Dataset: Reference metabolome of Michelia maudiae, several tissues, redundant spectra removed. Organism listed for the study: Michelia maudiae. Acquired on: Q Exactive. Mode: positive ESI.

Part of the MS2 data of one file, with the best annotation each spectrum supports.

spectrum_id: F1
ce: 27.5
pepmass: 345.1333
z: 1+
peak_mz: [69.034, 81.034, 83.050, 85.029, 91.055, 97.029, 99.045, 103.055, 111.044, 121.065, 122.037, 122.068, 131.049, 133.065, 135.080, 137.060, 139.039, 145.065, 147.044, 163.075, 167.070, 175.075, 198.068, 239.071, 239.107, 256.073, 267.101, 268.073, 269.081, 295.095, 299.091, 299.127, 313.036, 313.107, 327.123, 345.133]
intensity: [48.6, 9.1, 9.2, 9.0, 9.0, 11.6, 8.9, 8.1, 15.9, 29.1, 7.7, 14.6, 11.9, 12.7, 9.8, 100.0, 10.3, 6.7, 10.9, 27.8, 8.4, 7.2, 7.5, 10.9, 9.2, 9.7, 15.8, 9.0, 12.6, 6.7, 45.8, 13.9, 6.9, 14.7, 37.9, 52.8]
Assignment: The ion is C19H21O6+. Estimated probability 0.98.
Peak formulas, by exact mass: 345.133 C19H21O6+ (precursor); 327.123 C19H19O5+; 313.107 C18H17O5+; 299.091 C17H15O5+; 269.081 C16H13O4+; 267.101 C17H15O3+; 239.107 C16H15O2+; 239.071 C15H11O3+; 175.075 C11H11O2+; 167.070 C9H11O3+; 163.075 C10H11O2+; 147.044 C9H7O2+; 145.065 C10H9O+; 139.039 C7H7O3+; 137.060 C8H9O2+; 135.080 C9H11O+; 133.065 C9H9O+; 131.049 C9H7O+; 121.065 C8H9O+; 111.044 C6H7O2+; 103.055 C8H7+; 99.045 C5H7O2+; 97.029 C5H5O2+; 91.055 C7H7+; 85.029 C4H5O2+; 83.050 C5H7O+; 81.034 C5H5O+; 69.034 C4H5O+

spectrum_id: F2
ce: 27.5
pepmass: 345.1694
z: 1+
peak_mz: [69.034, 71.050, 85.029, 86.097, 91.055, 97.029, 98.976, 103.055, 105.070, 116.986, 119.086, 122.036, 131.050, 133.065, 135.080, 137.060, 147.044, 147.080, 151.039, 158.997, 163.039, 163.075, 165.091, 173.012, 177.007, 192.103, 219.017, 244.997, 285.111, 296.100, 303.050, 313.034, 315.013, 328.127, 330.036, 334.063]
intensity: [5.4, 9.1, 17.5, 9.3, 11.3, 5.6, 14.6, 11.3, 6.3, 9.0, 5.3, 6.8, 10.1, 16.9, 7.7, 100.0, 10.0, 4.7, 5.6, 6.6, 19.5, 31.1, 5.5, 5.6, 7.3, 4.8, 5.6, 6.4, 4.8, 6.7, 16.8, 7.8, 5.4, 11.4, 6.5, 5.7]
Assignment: The ion is C20H25O5+. Estimated probability 1.00.
Peak formulas, by exact mass: 165.091 C10H13O2+; 163.075 C10H11O2+; 163.039 C9H7O3+; 151.039 C8H7O3+; 147.080 C10H11O+; 147.044 C9H7O2+; 137.060 C8H9O2+; 135.080 C9H11O+; 133.065 C9H9O+; 131.050 C9H7O+; 119.086 C9H11+; 105.070 C8H9+; 103.055 C8H7+; 97.029 C5H5O2+; 91.055 C7H7+; 85.029 C4H5O2+; 71.050 C4H7O+; 69.034 C4H5O+
Chance of each structure: 0.11 Secoisolariciresinol, COc1cc(CC(CO)C(CO)Cc2ccc(O)c(OC)c2)ccc1O as [M+H-H2O]+; 0.09 3,4-Divanillyltetrahydrofuran, COc1cc(CC2COCC2Cc2ccc(O)c(OC)c2)ccc1O as [M+H]+; 0.04 C=CCC1CC2(C(C)Cc3ccc(OC)c(O)c3)OCOC2=CC1=O as [M+H]+; 0.76 none of these

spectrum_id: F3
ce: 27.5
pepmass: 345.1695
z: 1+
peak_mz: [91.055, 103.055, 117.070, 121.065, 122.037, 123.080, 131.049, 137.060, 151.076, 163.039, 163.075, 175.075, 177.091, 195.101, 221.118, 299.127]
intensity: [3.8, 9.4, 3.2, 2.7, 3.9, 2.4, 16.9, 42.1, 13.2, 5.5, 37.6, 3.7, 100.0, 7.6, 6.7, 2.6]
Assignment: The ion is C20H25O5+. Estimated probability 1.00.
Peak formulas, by exact mass: 221.118 C13H17O3+; 195.101 C11H15O3+; 177.091 C11H13O2+; 163.075 C10H11O2+; 163.039 C9H7O3+; 151.076 C9H11O2+; 137.060 C8H9O2+; 131.049 C9H7O+; 103.055 C8H7+

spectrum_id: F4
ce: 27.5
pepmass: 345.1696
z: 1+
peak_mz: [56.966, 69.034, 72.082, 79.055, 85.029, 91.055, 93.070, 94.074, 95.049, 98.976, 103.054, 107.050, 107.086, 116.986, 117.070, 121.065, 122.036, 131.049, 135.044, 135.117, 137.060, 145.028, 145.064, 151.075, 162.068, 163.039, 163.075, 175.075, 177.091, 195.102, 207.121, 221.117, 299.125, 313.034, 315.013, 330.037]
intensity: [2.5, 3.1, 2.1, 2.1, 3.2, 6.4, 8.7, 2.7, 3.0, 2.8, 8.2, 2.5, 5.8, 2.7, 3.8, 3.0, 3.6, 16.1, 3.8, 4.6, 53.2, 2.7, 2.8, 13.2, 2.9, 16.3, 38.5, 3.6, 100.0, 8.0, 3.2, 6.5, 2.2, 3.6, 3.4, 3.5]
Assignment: The ion is C20H25O5+. Estimated probability 1.00.
Peak formulas, by exact mass: 221.117 C13H17O3+; 195.102 C11H15O3+; 177.091 C11H13O2+; 163.075 C10H11O2+; 163.039 C9H7O3+; 151.075 C9H11O2+; 137.060 C8H9O2+; 135.117 C10H15+; 131.049 C9H7O+; 107.086 C8H11+; 103.054 C8H7+; 93.070 C7H9+; 91.055 C7H7+

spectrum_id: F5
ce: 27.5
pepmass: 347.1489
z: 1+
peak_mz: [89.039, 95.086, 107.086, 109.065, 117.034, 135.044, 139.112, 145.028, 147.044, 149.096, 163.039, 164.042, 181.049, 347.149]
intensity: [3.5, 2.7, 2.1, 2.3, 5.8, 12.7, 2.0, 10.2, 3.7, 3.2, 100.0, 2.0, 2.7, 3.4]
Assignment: The ion is C19H23O6+. Likely class: Cinnamic acids and derivatives. Estimated probability 0.92.
Peak formulas, by exact mass: 347.149 C19H23O6+ (precursor); 163.039 C9H7O3+; 145.028 C9H5O2+; 135.044 C8H7O2+; 117.034 C8H5O+

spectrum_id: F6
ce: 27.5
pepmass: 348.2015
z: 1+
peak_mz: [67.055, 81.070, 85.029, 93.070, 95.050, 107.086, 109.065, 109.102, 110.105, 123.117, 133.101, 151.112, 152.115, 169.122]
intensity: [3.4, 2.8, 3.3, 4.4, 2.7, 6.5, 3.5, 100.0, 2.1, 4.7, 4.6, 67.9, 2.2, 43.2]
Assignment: Likely formula C16H26O7 ([M+NH4]+, ion C16H30NO7+). Estimated probability 0.97.
Peak formulas, by exact mass: 169.122 C10H17O2+; 151.112 C10H15O+; 133.101 C10H13+; 123.117 C9H15+; 109.102 C8H13+; 107.086 C8H11+; 93.070 C7H9+

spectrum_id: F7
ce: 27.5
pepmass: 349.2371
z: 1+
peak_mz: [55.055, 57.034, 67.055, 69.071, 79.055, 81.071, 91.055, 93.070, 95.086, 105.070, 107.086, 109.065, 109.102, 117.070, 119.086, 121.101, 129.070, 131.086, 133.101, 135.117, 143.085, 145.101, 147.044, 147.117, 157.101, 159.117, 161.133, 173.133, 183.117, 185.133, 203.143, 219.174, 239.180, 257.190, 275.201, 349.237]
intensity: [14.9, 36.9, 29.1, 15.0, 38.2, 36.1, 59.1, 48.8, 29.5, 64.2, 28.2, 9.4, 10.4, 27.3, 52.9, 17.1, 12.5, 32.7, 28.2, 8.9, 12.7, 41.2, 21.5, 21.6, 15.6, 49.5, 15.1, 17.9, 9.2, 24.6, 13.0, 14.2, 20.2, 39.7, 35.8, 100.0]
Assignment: The ion is C21H33O4+. Estimated probability 1.00.
Peak formulas, by exact mass: 349.237 C21H33O4+ (precursor); 275.201 C18H27O2+; 257.190 C18H25O+; 239.180 C18H23+; 219.174 C15H23O+; 203.143 C14H19O+; 185.133 C14H17+; 183.117 C14H15+; 173.133 C13H17+; 161.133 C12H17+; 159.117 C12H15+; 157.101 C12H13+; 147.117 C11H15+; 147.044 C9H7O2+; 145.101 C11H13+; 143.085 C11H11+; 135.117 C10H15+; 133.101 C10H13+; 131.086 C10H11+; 129.070 C10H9+; 121.101 C9H13+; 119.086 C9H11+; 117.070 C9H9+; 109.102 C8H13+; 109.065 C7H9O+; 107.086 C8H11+; 105.070 C8H9+; 95.086 C7H11+; 93.070 C7H9+; 91.055 C7H7+; 81.071 C6H9+; 79.055 C6H7+; 69.071 C5H9+; 67.055 C5H7+; 57.034 C3H5O+; 55.055 C4H7+

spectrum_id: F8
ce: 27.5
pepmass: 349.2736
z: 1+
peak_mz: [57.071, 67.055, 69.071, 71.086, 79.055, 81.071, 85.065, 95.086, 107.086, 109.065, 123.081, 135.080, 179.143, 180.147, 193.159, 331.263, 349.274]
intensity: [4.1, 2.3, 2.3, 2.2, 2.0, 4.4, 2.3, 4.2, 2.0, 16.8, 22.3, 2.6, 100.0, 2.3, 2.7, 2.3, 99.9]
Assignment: The ion is C22H37O3+. Likely class: Fatty Acyls. Estimated probability 1.00.
Peak formulas, by exact mass: 349.274 C22H37O3+ (precursor); 179.143 C12H19O+; 123.081 C8H11O+; 109.065 C7H9O+; 95.086 C7H11+; 81.071 C6H9+; 57.071 C4H9+

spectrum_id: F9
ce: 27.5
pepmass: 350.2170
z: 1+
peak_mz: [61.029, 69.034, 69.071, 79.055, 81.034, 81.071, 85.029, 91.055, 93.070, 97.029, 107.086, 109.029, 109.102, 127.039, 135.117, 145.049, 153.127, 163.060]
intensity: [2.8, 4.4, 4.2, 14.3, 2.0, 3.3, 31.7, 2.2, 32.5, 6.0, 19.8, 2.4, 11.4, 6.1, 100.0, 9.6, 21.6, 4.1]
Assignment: Likely formula C16H28O7 ([M+NH4]+, ion C16H32NO7+). Likely class: Prenol lipids. Estimated probability 0.98.
Peak formulas, by exact mass: 163.060 C6H11O5+; 153.127 C10H17O+; 145.049 C6H9O4+; 135.117 C10H15+; 127.039 C6H7O3+; 109.102 C8H13+; 107.086 C8H11+; 97.029 C5H5O2+; 93.070 C7H9+; 85.029 C4H5O2+; 79.055 C6H7+; 69.071 C5H9+; 69.034 C4H5O+

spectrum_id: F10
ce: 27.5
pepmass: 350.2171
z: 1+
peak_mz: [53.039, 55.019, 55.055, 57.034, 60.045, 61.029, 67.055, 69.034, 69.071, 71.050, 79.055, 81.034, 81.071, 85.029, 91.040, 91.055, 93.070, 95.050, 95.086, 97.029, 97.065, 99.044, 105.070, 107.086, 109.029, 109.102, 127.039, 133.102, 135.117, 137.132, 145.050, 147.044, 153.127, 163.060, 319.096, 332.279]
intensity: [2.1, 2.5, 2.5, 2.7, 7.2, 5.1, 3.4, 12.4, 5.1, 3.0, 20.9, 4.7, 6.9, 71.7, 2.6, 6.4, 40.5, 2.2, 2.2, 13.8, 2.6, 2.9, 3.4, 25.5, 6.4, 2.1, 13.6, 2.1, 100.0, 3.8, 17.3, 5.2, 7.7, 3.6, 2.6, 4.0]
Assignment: The ion is C16H32NO7+. Likely class: Prenol lipids. Estimated probability 1.00.
Peak formulas, by exact mass: 153.127 C10H17O+; 147.044 C9H7O2+; 145.050 C6H9O4+; 135.117 C10H15+; 127.039 C6H7O3+; 109.029 C6H5O2+; 107.086 C8H11+; 97.029 C5H5O2+; 93.070 C7H9+; 91.055 C7H7+; 85.029 C4H5O2+; 81.071 C6H9+; 81.034 C5H5O+; 79.055 C6H7+; 69.071 C5H9+; 69.034 C4H5O+; 61.029 C2H5O2+

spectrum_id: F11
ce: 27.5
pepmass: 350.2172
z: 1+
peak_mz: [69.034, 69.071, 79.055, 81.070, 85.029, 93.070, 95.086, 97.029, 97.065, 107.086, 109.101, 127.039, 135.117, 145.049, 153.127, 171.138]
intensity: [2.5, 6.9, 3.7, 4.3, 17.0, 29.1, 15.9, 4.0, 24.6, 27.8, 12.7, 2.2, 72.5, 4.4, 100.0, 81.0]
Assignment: Likely formula C16H28O7 ([M+NH4]+, ion C16H32NO7+). Estimated probability 0.98.
Peak formulas, by exact mass: 171.138 C10H19O2+; 153.127 C10H17O+; 145.049 C6H9O4+; 135.117 C10H15+; 109.101 C8H13+; 107.086 C8H11+; 97.065 C6H9O+; 97.029 C5H5O2+; 95.086 C7H11+; 93.070 C7H9+; 85.029 C4H5O2+; 81.070 C6H9+; 69.071 C5H9+

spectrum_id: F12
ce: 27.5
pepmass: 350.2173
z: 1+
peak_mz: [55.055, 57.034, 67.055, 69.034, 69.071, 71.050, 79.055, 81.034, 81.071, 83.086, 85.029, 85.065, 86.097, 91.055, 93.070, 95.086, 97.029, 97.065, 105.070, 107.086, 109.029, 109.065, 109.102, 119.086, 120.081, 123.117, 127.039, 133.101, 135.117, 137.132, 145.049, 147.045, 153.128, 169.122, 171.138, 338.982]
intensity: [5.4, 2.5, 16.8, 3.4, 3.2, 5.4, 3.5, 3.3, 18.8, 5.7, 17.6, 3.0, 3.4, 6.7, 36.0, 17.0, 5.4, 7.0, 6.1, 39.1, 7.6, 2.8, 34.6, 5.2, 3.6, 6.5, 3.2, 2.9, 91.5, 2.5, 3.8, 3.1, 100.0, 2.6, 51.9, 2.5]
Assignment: Likely formula C16H28O7 ([M+NH4]+, ion C16H32NO7+). Estimated probability 0.97.
Peak formulas, by exact mass: 171.138 C10H19O2+; 153.128 C10H17O+; 135.117 C10H15+; 123.117 C9H15+; 119.086 C9H11+; 109.102 C8H13+; 109.029 C6H5O2+; 107.086 C8H11+; 105.070 C8H9+; 97.065 C6H9O+; 97.029 C5H5O2+; 95.086 C7H11+; 93.070 C7H9+; 91.055 C7H7+; 85.029 C4H5O2+; 83.086 C6H11+; 81.071 C6H9+; 71.050 C4H7O+; 67.055 C5H7+; 55.055 C4H7+

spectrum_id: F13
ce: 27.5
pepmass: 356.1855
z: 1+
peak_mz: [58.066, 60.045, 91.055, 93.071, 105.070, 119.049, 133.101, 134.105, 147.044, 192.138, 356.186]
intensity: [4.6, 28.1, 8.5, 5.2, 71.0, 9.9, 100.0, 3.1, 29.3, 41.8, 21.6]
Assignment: The ion is C21H26NO4+. Estimated probability 1.00.
Peak formulas, by exact mass: 356.186 C21H26NO4+ (precursor); 192.138 C12H18NO+; 147.044 C9H7O2+; 133.101 C10H13+; 119.049 C8H7O+; 105.070 C8H9+; 93.071 C7H9+; 91.055 C7H7+; 60.045 C2H6NO+; 58.066 C3H8N+

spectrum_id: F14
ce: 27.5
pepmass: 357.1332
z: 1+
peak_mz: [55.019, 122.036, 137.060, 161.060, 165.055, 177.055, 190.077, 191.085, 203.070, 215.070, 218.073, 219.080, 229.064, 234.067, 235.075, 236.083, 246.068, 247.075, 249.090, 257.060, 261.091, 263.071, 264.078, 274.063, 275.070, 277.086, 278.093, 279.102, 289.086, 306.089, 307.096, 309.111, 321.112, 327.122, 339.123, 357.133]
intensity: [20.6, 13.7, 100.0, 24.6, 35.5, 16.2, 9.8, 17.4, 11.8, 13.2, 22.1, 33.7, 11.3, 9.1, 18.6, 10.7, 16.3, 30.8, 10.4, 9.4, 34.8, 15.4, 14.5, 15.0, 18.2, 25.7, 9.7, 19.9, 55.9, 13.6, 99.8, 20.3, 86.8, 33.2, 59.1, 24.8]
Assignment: The ion is C20H21O6+. Estimated probability 1.00.
Peak formulas, by exact mass: 357.133 C20H21O6+ (precursor); 339.123 C20H19O5+; 327.122 C19H19O5+; 321.112 C20H17O4+; 307.096 C19H15O4+; 306.089 C19H14O4+•; 289.086 C19H13O3+; 279.102 C18H15O3+; 277.086 C18H13O3+; 275.070 C18H11O3+; 274.063 C18H10O3+•; 264.078 C17H12O3+•; 263.071 C17H11O3+; 261.091 C18H13O2+; 247.075 C17H11O2+; 246.068 C17H10O2+•; 236.083 C16H12O2+•; 235.075 C16H11O2+; 229.064 C17H9O+; 219.080 C16H11O+; 218.073 C16H10O+•; 215.070 C13H11O3+; 203.070 C12H11O3+; 191.085 C15H11+; 177.055 C10H9O3+; 165.055 C9H9O3+; 161.060 C10H9O2+; 137.060 C8H9O2+; 122.036 C7H6O2+•; 55.019 C3H3O+

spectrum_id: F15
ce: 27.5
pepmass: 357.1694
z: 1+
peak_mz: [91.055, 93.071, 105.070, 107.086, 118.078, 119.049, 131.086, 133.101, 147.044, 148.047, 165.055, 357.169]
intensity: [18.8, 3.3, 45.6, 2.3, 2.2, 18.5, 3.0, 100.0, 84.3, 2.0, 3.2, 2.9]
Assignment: The ion is C21H25O5+. Likely class: Cinnamic acids and derivatives. Estimated probability 0.99.
Peak formulas, by exact mass: 357.169 C21H25O5+ (precursor); 147.044 C9H7O2+; 133.101 C10H13+; 119.049 C8H7O+; 105.070 C8H9+; 91.055 C7H7+

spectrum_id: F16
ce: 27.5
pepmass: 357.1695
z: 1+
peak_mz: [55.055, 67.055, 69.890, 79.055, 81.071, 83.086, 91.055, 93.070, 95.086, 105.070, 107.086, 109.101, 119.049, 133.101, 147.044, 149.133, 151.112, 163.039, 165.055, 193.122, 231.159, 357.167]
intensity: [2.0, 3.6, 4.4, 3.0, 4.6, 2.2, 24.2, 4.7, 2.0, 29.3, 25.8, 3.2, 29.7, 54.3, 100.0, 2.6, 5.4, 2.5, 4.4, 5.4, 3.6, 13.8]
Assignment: The ion is C21H25O5+. Likely class: Cinnamic acids and derivatives. Estimated probability 0.99.
Peak formulas, by exact mass: 357.167 C21H25O5+ (precursor); 193.122 C12H17O2+; 165.055 C9H9O3+; 151.112 C10H15O+; 147.044 C9H7O2+; 133.101 C10H13+; 119.049 C8H7O+; 107.086 C8H11+; 105.070 C8H9+; 93.070 C7H9+; 91.055 C7H7+; 81.071 C6H9+

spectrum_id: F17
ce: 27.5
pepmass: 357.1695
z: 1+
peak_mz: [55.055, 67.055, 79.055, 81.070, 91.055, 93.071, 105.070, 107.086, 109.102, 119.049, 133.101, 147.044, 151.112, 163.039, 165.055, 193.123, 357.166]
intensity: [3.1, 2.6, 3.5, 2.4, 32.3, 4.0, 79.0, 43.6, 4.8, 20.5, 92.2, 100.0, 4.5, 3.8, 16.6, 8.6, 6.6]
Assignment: The ion is C21H25O5+. Likely class: Cinnamic acids and derivatives. Estimated probability 0.99.
Peak formulas, by exact mass: 357.166 C21H25O5+ (precursor); 193.123 C12H17O2+; 165.055 C9H9O3+; 151.112 C10H15O+; 147.044 C9H7O2+; 133.101 C10H13+; 119.049 C8H7O+; 109.102 C8H13+; 107.086 C8H11+; 105.070 C8H9+; 93.071 C7H9+; 91.055 C7H7+

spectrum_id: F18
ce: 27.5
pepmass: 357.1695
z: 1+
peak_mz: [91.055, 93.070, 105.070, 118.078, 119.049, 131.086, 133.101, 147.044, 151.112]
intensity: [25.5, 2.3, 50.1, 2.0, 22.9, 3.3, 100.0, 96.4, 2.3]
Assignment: The ion is C21H25O5+. Likely class: Cinnamic acids and derivatives. Estimated probability 0.99.
Peak formulas, by exact mass: 147.044 C9H7O2+; 133.101 C10H13+; 119.049 C8H7O+; 105.070 C8H9+; 91.055 C7H7+
